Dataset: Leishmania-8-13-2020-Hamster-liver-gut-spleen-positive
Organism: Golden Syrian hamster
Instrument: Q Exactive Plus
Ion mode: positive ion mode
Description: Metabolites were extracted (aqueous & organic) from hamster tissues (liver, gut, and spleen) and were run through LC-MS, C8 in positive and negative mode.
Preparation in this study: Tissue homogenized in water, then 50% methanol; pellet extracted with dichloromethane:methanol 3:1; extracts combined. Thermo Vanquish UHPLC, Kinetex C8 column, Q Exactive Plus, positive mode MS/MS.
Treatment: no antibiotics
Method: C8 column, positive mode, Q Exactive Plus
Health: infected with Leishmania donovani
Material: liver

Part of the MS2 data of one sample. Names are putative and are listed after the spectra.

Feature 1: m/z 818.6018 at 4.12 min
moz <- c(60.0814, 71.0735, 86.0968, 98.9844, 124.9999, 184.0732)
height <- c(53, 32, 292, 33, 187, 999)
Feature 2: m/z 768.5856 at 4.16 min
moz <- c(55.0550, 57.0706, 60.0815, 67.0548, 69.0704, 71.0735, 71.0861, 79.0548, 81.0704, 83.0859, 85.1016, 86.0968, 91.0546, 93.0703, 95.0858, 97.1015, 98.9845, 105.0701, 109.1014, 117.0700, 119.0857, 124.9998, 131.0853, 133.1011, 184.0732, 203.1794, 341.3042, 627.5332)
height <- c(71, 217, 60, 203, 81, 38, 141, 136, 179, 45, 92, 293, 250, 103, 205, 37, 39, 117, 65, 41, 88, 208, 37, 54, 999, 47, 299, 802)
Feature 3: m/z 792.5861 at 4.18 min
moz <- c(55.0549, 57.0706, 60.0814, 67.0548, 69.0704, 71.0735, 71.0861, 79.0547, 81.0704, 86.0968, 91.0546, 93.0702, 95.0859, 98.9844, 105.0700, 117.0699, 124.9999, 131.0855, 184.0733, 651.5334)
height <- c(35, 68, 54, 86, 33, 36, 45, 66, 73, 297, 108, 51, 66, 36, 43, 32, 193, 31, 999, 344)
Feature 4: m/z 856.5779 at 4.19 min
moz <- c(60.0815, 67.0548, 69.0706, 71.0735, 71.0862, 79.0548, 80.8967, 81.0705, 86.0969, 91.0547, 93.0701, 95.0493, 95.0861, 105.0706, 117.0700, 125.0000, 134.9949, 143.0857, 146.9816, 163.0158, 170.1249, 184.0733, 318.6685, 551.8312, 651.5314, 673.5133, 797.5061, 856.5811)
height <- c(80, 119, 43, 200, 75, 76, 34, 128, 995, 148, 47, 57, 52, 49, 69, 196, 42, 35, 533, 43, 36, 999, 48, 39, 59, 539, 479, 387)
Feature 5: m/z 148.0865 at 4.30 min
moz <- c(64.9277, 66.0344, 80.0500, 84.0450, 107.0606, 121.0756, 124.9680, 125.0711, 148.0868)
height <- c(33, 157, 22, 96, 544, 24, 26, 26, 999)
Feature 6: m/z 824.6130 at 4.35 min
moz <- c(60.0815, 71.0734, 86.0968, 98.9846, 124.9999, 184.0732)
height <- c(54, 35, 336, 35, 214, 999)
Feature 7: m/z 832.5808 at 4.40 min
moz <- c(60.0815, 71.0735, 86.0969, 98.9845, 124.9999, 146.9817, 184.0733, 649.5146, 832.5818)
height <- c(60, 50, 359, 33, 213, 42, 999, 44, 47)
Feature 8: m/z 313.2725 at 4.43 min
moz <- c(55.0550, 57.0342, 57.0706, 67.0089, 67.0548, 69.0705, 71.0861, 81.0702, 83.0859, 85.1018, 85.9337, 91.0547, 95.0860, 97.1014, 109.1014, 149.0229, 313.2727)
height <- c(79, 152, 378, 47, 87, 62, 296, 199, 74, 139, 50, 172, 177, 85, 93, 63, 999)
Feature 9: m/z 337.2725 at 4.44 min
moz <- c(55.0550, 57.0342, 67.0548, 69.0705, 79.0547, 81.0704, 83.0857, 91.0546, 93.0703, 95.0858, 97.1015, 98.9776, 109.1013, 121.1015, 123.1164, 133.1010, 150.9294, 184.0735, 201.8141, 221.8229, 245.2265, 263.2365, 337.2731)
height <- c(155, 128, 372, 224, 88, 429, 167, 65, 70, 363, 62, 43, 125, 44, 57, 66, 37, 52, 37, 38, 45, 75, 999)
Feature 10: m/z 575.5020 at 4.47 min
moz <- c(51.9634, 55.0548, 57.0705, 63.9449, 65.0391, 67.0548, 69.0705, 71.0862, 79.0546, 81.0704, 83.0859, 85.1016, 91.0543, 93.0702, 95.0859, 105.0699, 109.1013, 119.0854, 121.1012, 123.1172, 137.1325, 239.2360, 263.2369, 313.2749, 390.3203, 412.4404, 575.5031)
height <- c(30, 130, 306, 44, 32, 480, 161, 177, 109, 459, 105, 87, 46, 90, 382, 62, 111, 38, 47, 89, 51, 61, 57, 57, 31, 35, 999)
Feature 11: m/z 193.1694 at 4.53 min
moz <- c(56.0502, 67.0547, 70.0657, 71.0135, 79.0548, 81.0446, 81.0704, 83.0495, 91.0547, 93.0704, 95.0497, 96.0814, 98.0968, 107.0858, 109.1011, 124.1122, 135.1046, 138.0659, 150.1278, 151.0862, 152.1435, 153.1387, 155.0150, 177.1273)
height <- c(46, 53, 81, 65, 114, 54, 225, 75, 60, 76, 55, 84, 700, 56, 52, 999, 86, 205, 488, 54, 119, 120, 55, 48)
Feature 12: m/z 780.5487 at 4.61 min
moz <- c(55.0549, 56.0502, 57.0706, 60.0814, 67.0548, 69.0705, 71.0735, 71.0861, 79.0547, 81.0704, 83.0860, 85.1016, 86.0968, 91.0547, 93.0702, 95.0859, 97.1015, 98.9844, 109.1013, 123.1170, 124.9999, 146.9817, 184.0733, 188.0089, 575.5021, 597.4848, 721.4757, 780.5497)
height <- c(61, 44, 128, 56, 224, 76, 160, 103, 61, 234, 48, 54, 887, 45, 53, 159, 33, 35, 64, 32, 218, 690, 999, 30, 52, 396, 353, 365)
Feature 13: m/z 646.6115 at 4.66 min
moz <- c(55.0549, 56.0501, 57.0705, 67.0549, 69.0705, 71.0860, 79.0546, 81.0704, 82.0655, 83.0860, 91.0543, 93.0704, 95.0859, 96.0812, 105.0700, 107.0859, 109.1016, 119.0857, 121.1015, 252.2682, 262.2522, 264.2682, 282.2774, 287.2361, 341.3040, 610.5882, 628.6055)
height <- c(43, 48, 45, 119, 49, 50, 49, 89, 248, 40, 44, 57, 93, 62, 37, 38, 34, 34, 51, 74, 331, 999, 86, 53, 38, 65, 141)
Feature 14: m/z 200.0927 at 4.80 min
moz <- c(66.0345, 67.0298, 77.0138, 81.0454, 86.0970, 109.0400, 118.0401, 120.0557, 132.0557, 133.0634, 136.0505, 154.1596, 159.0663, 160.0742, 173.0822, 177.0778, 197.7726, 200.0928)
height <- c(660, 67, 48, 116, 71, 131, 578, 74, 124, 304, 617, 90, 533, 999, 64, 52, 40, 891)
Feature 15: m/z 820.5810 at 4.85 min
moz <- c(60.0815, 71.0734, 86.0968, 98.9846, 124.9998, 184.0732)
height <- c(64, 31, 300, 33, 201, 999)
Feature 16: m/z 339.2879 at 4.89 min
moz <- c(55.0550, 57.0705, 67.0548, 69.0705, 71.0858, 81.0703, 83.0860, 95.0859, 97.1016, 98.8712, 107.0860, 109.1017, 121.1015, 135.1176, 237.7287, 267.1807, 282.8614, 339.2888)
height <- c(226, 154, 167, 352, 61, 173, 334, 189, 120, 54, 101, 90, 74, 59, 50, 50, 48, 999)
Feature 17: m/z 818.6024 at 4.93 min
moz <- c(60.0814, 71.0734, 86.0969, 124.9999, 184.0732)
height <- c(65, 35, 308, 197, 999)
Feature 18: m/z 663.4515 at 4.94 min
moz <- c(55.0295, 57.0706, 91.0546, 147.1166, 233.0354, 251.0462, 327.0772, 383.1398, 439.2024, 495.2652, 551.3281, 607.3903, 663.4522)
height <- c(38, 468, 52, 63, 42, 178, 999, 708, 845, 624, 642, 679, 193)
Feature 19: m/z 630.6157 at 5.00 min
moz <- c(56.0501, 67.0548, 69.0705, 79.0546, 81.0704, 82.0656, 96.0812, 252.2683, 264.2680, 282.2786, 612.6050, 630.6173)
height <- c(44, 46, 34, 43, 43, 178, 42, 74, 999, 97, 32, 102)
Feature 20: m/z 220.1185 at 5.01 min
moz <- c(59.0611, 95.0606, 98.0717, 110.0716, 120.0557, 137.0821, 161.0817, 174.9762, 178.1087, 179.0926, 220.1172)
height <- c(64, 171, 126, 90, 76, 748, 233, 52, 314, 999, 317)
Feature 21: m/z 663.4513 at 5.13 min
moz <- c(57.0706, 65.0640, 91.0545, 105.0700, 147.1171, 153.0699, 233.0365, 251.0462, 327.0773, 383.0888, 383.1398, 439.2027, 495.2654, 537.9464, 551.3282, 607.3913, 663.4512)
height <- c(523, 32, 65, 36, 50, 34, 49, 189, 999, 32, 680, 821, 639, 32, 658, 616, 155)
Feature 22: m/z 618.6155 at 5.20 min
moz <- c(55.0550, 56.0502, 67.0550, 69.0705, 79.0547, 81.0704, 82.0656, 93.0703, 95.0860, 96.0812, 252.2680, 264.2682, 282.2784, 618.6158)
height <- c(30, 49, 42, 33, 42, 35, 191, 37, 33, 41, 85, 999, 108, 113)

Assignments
1 (818.6018): Lipid: PC O-40:7 (C48H84NO7P, [M+H]+). Sum composition; the individual chains are not resolved.
Peaks:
  184.0732 C5H15NO4P+
  124.9999 C2H6O4P+
  86.0968 C5H12N+
  60.0814 C3H10N+
2 (768.5856): Lipid: PC O-36:4 (C44H82NO7P, [M+H]+). Only the total of carbons and double bonds is known.
Peaks:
  627.5332 C41H71O4+ (C3H12NO3P lost)
  341.3042 C21H41O3+
  203.1794 C15H23+
  184.0732 C5H15NO4P+
  133.1011 C10H13+
  124.9998 C2H6O4P+
  119.0857 C9H11+
  117.0700 C9H9+
  109.1014 C8H13+
  105.0701 C8H9+
  95.0858 C7H11+
  93.0703 C7H9+
  91.0546 C7H7+
  86.0968 C5H12N+
  85.1016 C6H13+
  83.0859 C6H11+
  81.0704 C6H9+
  79.0548 C6H7+
  71.0861 C5H11+
  69.0704 C5H9+
  67.0548 C5H7+
  60.0815 C3H10N+
  57.0706 C4H9+
  55.0550 C4H7+
3 (792.5861): Lipid: PC O-38:6 (C46H82NO7P, [M+H]+). Only the total of carbons and double bonds is known.
Peaks:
  184.0733 C5H15NO4P+
  124.9999 C2H6O4P+
  105.0700 C8H9+
  95.0859 C7H11+
  93.0702 C7H9+
  91.0546 C7H7+
  86.0968 C5H12N+
  81.0704 C6H9+
  79.0547 C6H7+
  71.0861 C5H11+
  67.0548 C5H7+
  60.0814 C3H10N+
  57.0706 C4H9+
4 (856.5779): The ion is C48H84NNaO8P+. Likely class: Glycerophospholipids.
Peaks:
  856.5811 C48H84NNaO8P+ precursor
  146.9816 C2H5NaO4P+
  117.0700 C9H9+
  105.0706 C8H9+
  95.0861 C7H11+
  95.0493 C6H7O+
  93.0701 C7H9+
  91.0547 C7H7+
  86.0969 C5H12N+
  81.0705 C6H9+
  79.0548 C6H7+
  71.0862 C5H11+
  69.0706 C5H9+
  67.0548 C5H7+
  60.0815 C3H10N+
5 (148.0865): The ion is C8H10N3+. Estimated probability 1.00.
Peaks:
  148.0868 C8H10N3+ precursor
  121.0756 C7H9N2+ (HCN lost)
  107.0606 C6H7N2+ (C2H3N lost)
  80.0500 C5H6N+ (C3H4N2 lost)
  66.0344 C4H4N+ (C4H6N2 lost)
6 (824.6130): The ion is C47H87NO8P+. Likely class: Glycerophospholipids.
Peaks:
  184.0732 C5H15NO4P+
  124.9999 C2H6O4P+
  86.0968 C5H12N+
  60.0815 C3H10N+
7 (832.5808): The ion is C46H84NNaO8P+. Likely class: Glycerophospholipids. This ion alone may not settle the call. Estimated probability 0.97.
Peaks:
  832.5818 C46H84NNaO8P+ precursor
  146.9817 C2H5NaO4P+
  86.0969 C5H12N+
  60.0815 C3H10N+
8 (313.2725): The ion is C19H37O3+. May be an in-source fragment.
Peaks:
  313.2727 C19H37O3+ precursor
  109.1014 C8H13+
  97.1014 C7H13+
  95.0860 C7H11+
  91.0547 C7H7+
  85.1018 C6H13+
  83.0859 C6H11+
  81.0702 C6H9+
  71.0861 C5H11+
  69.0705 C5H9+
  67.0548 C5H7+
  57.0706 C4H9+
  57.0342 C3H5O+
  55.0550 C4H7+
9 (337.2725): The ion is C21H37O3+. May be an in-source fragment.
Peaks:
  337.2731 C21H37O3+ precursor
  263.2365 C18H31O+ (C3H6O2 lost)
  245.2265 C18H29+ (C3H8O3 lost)
  133.1010 C10H13+
  123.1164 C9H15+
  121.1015 C9H13+
  109.1013 C8H13+
  97.1015 C7H13+
  95.0858 C7H11+
  93.0703 C7H9+
  91.0546 C7H7+
  83.0857 C6H11+
  81.0704 C6H9+
  79.0547 C6H7+
  69.0705 C5H9+
  67.0548 C5H7+
  57.0342 C3H5O+
  55.0550 C4H7+
10 (575.5020): The ion is C37H67O4+. Likely class: Glycerolipids. Estimated probability 1.00.
Peaks:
  575.5031 C37H67O4+ precursor
  313.2749 C19H37O3+
  263.2369 C18H31O+
  137.1325 C10H17+
  123.1172 C9H15+
  121.1012 C9H13+
  119.0854 C9H11+
  109.1013 C8H13+
  105.0699 C8H9+
  95.0859 C7H11+
  93.0702 C7H9+
  91.0543 C7H7+
  85.1016 C6H13+
  83.0859 C6H11+
  81.0704 C6H9+
  79.0546 C6H7+
  71.0862 C5H11+
  69.0705 C5H9+
  67.0548 C5H7+
  65.0391 C5H5+
  57.0705 C4H9+
  55.0548 C4H7+
11 (193.1694): The ion is C12H21N2+.
Peaks:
  153.1387 C9H17N2+ (C3H4 lost)
  152.1435 C10H18N+ (C2H3N lost)
  150.1278 C10H16N+ (C2H5N lost)
  124.1122 C8H14N+ (C4H7N lost)
  109.1011 C8H13+ (C4H8N2 lost)
  107.0858 C8H11+ (C4H10N2 lost)
  98.0968 C6H12N+ (C6H9N lost)
  96.0814 C6H10N+ (C6H11N lost)
  93.0704 C7H9+ (C5H12N2 lost)
  91.0547 C7H7+ (C5H14N2 lost)
  81.0704 C6H9+ (C6H12N2 lost)
  81.0446 C4H5N2+ (C8H16 lost)
  79.0548 C6H7+ (C6H14N2 lost)
  70.0657 C4H8N+ (C8H13N lost)
  67.0547 C5H7+ (C7H14N2 lost)
  56.0502 C3H6N+ (C9H15N lost)
12 (780.5487): The ion is C42H80NNaO8P+. Likely class: Glycerophospholipids. Estimated probability 0.99.
Peaks:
  780.5497 C42H80NNaO8P+ precursor
  721.4757 C39H71NaO8P+ (C3H9N lost)
  146.9817 C2H5NaO4P+
  109.1013 C8H13+
  95.0859 C7H11+
  93.0702 C7H9+
  91.0547 C7H7+
  86.0968 C5H12N+
  85.1016 C6H13+
  83.0860 C6H11+
  81.0704 C6H9+
  79.0547 C6H7+
  71.0861 C5H11+
  69.0705 C5H9+
  67.0548 C5H7+
  60.0814 C3H10N+
  57.0706 C4H9+
  56.0502 C3H6N+
  55.0549 C4H7+
13 (646.6115): Likely formula C42H79NO3 ([M+H]+, ion C42H80NO3+). Likely class: Sphingolipids.
Peaks:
  628.6055 C42H78NO2+ (H2O lost)
  287.2361 C20H31O+
  264.2682 C18H34N+
  262.2522 C18H32N+
  252.2682 C17H34N+
  121.1015 C9H13+
  96.0812 C6H10N+
  95.0859 C7H11+
  93.0704 C7H9+
  91.0543 C7H7+
  83.0860 C6H11+
  82.0655 C5H8N+
  81.0704 C6H9+
  79.0546 C6H7+
  71.0860 C5H11+
  69.0705 C5H9+
  67.0549 C5H7+
  57.0705 C4H9+
  56.0501 C3H6N+
  55.0549 C4H7+
14 (200.0927): The ion is C10H10N5+. Estimated probability 1.00.
Peaks:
  200.0928 C10H10N5+ precursor
  173.0822 C9H9N4+ (HCN lost)
  160.0742 C8H8N4+•
  159.0663 C8H7N4+ (C2H3N lost)
  133.0634 C7H7N3+•
  132.0557 C7H6N3+ (C3H4N2 lost)
  120.0557 C6H6N3+ (C4H4N2 lost)
  118.0401 C6H4N3+ (C4H6N2 lost)
  81.0454 C4H5N2+ (C6H5N3 lost)
  77.0138 C4HN2+ (C6H9N3 lost)
  67.0298 C3H3N2+ (C7H7N3 lost)
  66.0345 C4H4N+ (C6H6N4 lost)
15 (820.5810): The ion is C47H83NO8P+. Likely class: Glycerophospholipids. Estimated probability 0.99.
Peaks:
  184.0732 C5H15NO4P+
  124.9998 C2H6O4P+
  86.0968 C5H12N+
  60.0815 C3H10N+
16 (339.2879): The ion is C21H39O3+. Likely class: Glycerolipids.
Peaks:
  339.2888 C21H39O3+ precursor
  135.1176 C10H15+
  121.1015 C9H13+
  109.1017 C8H13+
  107.0860 C8H11+
  97.1016 C7H13+
  95.0859 C7H11+
  83.0860 C6H11+
  81.0703 C6H9+
  71.0858 C5H11+
  69.0705 C5H9+
  67.0548 C5H7+
  57.0705 C4H9+
  55.0550 C4H7+
17 (818.6024): [M+H]+ of PC O-40:7, C48H84NO7P (rule-based lipid annotation). Only the total of carbons and double bonds is known.
Peaks:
  184.0732 C5H15NO4P+
  124.9999 C2H6O4P+
  86.0969 C5H12N+
  60.0814 C3H10N+
18 (663.4515): Unassigned.
19 (630.6157): Lipid: Cer 18:1;O2/24:1 (C42H81NO3, [M+H-H2O]+). Double-bond positions are not determined.
Peaks:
  630.6173 C42H80NO2+ precursor
  282.2786 C18H36NO+
  264.2680 C18H34N+
  252.2683 C17H34N+
  96.0812 C6H10N+
  82.0656 C5H8N+
  81.0704 C6H9+
  79.0546 C6H7+
  67.0548 C5H7+
  56.0501 C3H6N+
20 (220.1185): The ion is C10H14N5O+. This ion alone may not settle the call. Estimated probability 0.97.
Peaks:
  220.1172 C10H14N5O+ precursor
  179.0926 C8H11N4O+ (C2H3N lost)
  178.1087 C8H12N5+ (C2H2O lost)
  161.0817 C8H9N4+ (C2H5NO lost)
  137.0821 C6H9N4+ (C4H5NO lost)
  120.0557 C6H6N3+ (C4H8N2O lost)
  110.0716 C5H8N3+ (C5H6N2O lost)
  98.0717 C4H8N3+ (C6H6N2O lost)
  95.0606 C5H7N2+ (C5H7N3O lost)
  59.0611 C2H7N2+ (C8H7N3O lost)
21 (663.4513): No annotation.
22 (618.6155): Fragments are those of a ceramide. Mass fits Cer 18:1;O2/23:0, C41H81NO3, as [M+H-H2O]+.
Peaks:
  618.6158 C41H80NO2+ precursor
  282.2784 C18H36NO+
  264.2682 C18H34N+
  252.2680 C17H34N+
  96.0812 C6H10N+
  82.0656 C5H8N+
  79.0547 C6H7+
  67.0550 C5H7+
  56.0502 C3H6N+
